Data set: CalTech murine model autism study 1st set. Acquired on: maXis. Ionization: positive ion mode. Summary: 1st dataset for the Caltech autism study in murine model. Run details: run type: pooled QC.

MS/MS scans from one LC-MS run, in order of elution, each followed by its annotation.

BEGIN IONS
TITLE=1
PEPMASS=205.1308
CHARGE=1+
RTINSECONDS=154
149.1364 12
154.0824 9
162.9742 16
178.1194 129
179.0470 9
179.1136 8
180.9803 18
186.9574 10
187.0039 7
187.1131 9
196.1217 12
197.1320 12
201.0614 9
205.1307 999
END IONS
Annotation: Likely formula C10H18N2O ([M+Na]+, ion C10H18N2NaO+). Another ion of the same compound would help confirm this.
Fragment ions: 205.1307 = precursor; 179.1136 = C8H16N2NaO+ (C2H2 lost); 178.1194 = C9H17NNaO+ (HCN lost)

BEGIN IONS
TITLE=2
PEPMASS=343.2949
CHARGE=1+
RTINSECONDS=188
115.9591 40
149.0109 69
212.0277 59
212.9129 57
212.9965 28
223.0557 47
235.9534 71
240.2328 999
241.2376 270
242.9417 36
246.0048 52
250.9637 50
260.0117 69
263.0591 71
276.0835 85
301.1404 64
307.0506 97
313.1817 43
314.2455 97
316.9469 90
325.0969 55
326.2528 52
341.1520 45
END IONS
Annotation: Ion formula C19H39N2O3+; adduct and structure open.
Fragment ions: 240.2328 = C15H30NO+

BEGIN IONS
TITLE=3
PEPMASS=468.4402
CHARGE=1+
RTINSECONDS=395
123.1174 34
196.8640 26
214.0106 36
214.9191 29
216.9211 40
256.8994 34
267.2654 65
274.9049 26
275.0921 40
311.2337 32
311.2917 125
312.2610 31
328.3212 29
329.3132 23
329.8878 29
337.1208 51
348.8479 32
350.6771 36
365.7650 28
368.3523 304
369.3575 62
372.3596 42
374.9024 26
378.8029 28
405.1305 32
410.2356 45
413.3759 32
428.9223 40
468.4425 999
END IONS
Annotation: Ion formula C29H58NO3+; adduct and structure open.
Possible structures for C29H57NO3 [M+H]+ (probability): 0.11 CCCCCCCCCCCCCCCCCC(=O)OCCN1C(C)(C)CC(O)CC1(C)C; 0.03 CCCCCCCCCCCCCCCCCCOC(=O)CN1C(C)(C)CC(O)CC1(C)C; 0.86 something else
Fragment ions: 468.4425 = precursor; 372.3596 = C26H46N+ (C3H12O3 lost); 368.3523 = C23H46NO2+; 328.3212 = C20H42NO2+; 311.2917 = C20H39O2+; 267.2654 = C18H35O+; 123.1174 = C9H15+

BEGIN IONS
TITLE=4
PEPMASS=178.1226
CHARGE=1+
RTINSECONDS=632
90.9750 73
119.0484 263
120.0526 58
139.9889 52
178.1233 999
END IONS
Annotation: Ion formula C11H16NO+; adduct and structure open.
Fragment ions: 178.1233 = precursor; 119.0484 = C8H7O+ (C3H9N lost)

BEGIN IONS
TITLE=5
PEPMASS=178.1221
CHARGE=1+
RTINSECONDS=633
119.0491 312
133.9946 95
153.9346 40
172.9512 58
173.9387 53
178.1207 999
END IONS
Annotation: Ion formula C11H16NO+; adduct and structure open.
Fragment ions: 178.1207 = precursor; 119.0491 = C8H7O+ (C3H9N lost)

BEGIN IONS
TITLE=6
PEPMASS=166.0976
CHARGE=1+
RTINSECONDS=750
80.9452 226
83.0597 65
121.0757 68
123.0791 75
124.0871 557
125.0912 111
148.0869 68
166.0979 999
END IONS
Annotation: Likely formula C8H11N3O ([M+H]+, ion C8H12N3O+).
Possible structures for C8H11N3O [M+H]+ (probability): 0.05 N-(4,6-dimethylpyrimidin-2-yl)acetamide, CC(=O)Nc1nc(C)cc(C)n1; 0.05 N-(2,5-dimethylpyrimidin-4-yl)acetamide, CC(=O)Nc1nc(C)ncc1C (in silico); 0.90 something else
Fragment ions: 166.0979 = precursor; 148.0869 = C8H10N3+ (H2O lost); 124.0871 = C6H10N3+ (C2H2O lost); 121.0757 = C7H9N2+ (CH3NO lost); 83.0597 = C4H7N2+ (C4H5NO lost)

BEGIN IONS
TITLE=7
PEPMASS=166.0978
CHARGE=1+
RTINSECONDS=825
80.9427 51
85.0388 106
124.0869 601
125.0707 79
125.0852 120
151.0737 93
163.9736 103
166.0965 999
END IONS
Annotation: Likely formula C8H11N3O ([M+H]+, ion C8H12N3O+).
Possible structures for C8H11N3O [M+H]+ (probability): 0.08 N-(2,5-dimethylpyrimidin-4-yl)acetamide, CC(=O)Nc1nc(C)ncc1C (in silico); 0.06 N-(2,6-dimethylpyrimidin-4-yl)acetamide, CC(=O)Nc1cc(C)nc(C)n1 (in silico); 0.06 N-(4,6-dimethylpyrimidin-2-yl)acetamide, CC(=O)Nc1nc(C)cc(C)n1; 0.80 something else
Fragment ions: 166.0965 = precursor; 151.0737 = C7H9N3O+•; 125.0707 = C6H9N2O+ (C2H3N lost); 124.0869 = C6H10N3+ (C2H2O lost); 85.0388 = C3H5N2O+ (C5H7N lost)
